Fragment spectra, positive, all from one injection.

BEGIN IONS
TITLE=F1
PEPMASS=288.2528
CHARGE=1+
67.055 6 C5H7+
69.070 7 C5H9+
81.070 10 C6H9+
95.016 10
95.086 13 C7H11+
97.065 9 C6H9O+
109.101 6 C8H13+
111.080 6 C7H11O+
121.101 6 C9H13+
143.117 6
175.002 12
243.100 6
253.217 9 C16H29O2+ (H2O + NH3 lost)
266.116 10
270.243 91 C16H32NO2+ (H2O lost)
271.172 9
271.247 6
288.253 100 precursor
END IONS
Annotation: Composition C16H34NO3+; not identified further. Confidence 0.92. Retention 125 s.

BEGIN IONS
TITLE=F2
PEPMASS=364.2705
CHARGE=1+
55.055 28 C4H7+
57.071 25 C4H9+
67.055 43 C5H7+
69.070 100 C5H9+
71.049 41 C4H7O+
79.054 27 C6H7+
81.070 94 C6H9+
83.086 27 C6H11+
85.029 21 C4H5O2+
85.065 47 C5H9O+
91.054 19 C7H7+
93.070 38 C7H9+
95.016 82
95.049 37 C6H7O+
95.086 56 C7H11+
97.065 55 C6H9O+
99.044 58 C5H7O2+
99.081 32 C6H11O+
101.060 18 C5H9O2+
107.086 35 C8H11+
109.101 27 C8H13+
113.060 29 C6H9O2+
115.076 98 C6H11O2+
118.086 49
121.102 23 C9H13+
123.081 27 C8H11O+
135.102 37 C6H15O3+
201.113 20
END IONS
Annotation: Composition C18H38NO6+; not identified further. Confidence 0.99. Retention 130 s.

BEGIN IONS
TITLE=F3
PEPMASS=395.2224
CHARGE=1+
55.055 3 C4H7+
59.050 1 C3H7O+
67.055 3 C5H7+
69.034 4 C4H5O+
71.050 4 C4H7O+
73.065 9 C4H9O+
75.044 1 C3H7O2+
79.054 1 C6H7+
81.034 2 C5H5O+
81.070 5 C6H9+
83.049 3 C5H7O+
85.029 3 C4H5O2+
85.065 3 C5H9O+
87.044 1 C4H7O2+
95.016 2
95.049 8 C6H7O+
95.086 3 C7H11+
97.065 4 C6H9O+
99.044 12 C5H7O2+
101.060 2 C5H9O2+
113.060 3 C6H9O2+
125.060 4 C7H9O2+
127.076 4 C7H11O2+
131.070 1 C6H11O3+
155.070 30 C8H11O3+
173.081 4 C8H13O4+
377.212 8 C25H29O3+ (H2O lost)
395.223 100 precursor
END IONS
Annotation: Formula only (level 4): ion C25H31O4+; adduct uncertain. Retention 132 s.

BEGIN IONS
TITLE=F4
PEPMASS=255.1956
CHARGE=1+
55.055 25 C4H7+
57.070 52 C4H9+
67.055 42 C5H7+
69.070 53 C5H9+
71.086 25 C5H11+
81.034 27 C5H5O+
81.070 77 C6H9+
83.086 44 C6H11+
85.065 28 C5H9O+
93.070 49 C7H9+
95.049 28
95.086 100 C7H11+
97.065 40 C6H9O+
99.081 30 C6H11O+
107.086 33 C8H11+
109.101 83 C8H13+
111.081 25 C7H11O+
119.085 27 C9H11+
121.101 59 C9H13+
123.080 35 C8H11O+
135.117 46 C10H15+
137.096 67 C9H13O+
149.133 27 C11H17+
159.117 33 C12H15+ (C3H12O3 lost)
179.107 34
195.138 74
237.149 28
237.184 67 C15H25O2+ (H2O lost)
END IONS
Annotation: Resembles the [M+H-H2O]+ spectrum of 8-hydroxy-8-(3-octyloxiran-2-yl)octanoic acid (CCCCCCCCC1OC1C(O)CCCCCCC(=O)O, m/z 297.2424); the precursor differs by -C3H6. 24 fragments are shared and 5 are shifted. Ion formula C15H27O3+. The formula is firmer than the structure. Retention 133 s.

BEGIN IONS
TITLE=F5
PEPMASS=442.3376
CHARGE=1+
57.034 7 C3H5O+
59.050 100 C3H7O+
115.075 5 C6H11O2+
117.091 49 C6H13O2+
175.133 17 C9H19O3+
233.175 6 C12H25O4+
425.310 5 C21H45O8+ (NH3 lost)
END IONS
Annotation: PPG (7), CC(O)COC(C)COC(C)COC(C)COC(C)COC(C)COC(C)CO or a close isomer (C21H44O8, [M+NH4]+). Confidence 0.97. Retention 134 s.
Candidates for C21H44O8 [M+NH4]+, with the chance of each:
43% PPG (7), CC(O)COC(C)COC(C)COC(C)COC(C)COC(C)COC(C)CO
3% CC(O)COCC(C)OCC(C)OCC(C)OCC(C)OCC(C)OCC(C)O
54% other

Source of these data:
Organism: Rattus norvegicus
MS platform: maXis
Preparation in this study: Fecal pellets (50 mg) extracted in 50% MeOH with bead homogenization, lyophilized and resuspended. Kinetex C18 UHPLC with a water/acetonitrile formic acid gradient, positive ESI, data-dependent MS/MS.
This injection: method: C18 reverse-phase LC-MS/MS, positive polarity; material: feces
Study: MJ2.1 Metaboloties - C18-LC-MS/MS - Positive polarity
Keywords: MJ2.1 metabolites
